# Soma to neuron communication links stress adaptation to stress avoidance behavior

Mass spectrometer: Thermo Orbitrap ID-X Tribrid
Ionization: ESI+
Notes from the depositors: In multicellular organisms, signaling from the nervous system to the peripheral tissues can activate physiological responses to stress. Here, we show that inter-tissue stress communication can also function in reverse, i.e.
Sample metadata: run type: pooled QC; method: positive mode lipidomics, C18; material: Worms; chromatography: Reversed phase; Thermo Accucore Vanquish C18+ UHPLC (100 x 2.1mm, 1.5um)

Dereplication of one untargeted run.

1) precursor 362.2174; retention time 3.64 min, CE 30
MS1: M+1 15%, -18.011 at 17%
strong, > 20 %:
99.044 [C5H7O2+] 97.065 [C6H9O+] 113.059 [C6H9O2+] 110.027 71.050 [C4H7O+] 101.059 [C5H9O2+] 95.085 [C7H11+]
Annotation: Ion formula C17H32NO7+; adduct and structure open.
Possible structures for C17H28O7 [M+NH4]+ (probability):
- [6-oxo-6-(2-prop-2-enoyloxyethoxy)hexyl] 6-hydroxyhexanoate, C=CC(=O)OCCOC(=O)CCCCCOC(=O)CCCCCO (11%)
- C=CC(=O)OCCCOC(C1COC(C)(C)O1)C1COC(C)(C)O1 (4%)
- none of these (85%)

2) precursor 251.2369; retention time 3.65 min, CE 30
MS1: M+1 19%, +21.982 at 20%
strong, > 20 %:
251.237 [precursor] 69.070 [C5H9+] 111.117 [C8H15+] 97.101 [C7H13+] 181.159 [C12H21O+ (loss of C5H10)] 165.165
Annotation: Ion formula C17H31O+; adduct and structure open.
Possible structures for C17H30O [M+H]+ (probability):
- bis(2,2-dimethylcyclohexyl)methanone, CC1(C)CCCCC1C(=O)C1CCCCC1(C)C (5%)
- heptadecadienal, CCCCCC=CCC=CCCCCCCC=O (5%)
- none of these (90%)

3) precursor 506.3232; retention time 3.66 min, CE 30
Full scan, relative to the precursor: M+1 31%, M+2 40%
strong, > 20 %:
365.307 59.060 88.112 [C5H14N+] 95.085 [C7H11+] 279.768 113.060 [C6H9O2+] 464.560 215.759
Annotation: Lipid: LPE 20:2 (C25H48NO7P, [M+H]+).

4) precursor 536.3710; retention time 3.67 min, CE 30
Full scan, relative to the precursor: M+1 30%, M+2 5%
strong, > 20 %:
184.073 [C5H15NO4P+] 104.107 [C5H14NO+]
weak, ≤ 20 %:
536.370 [precursor] 518.360 86.096
Annotation: lysophosphatidylcholine; LPC 19:1; C27H54NO7P; [M+H]+.

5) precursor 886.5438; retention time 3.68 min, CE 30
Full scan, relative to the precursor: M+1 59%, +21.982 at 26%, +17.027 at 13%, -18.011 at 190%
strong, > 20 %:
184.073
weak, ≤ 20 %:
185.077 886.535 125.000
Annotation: No annotation.
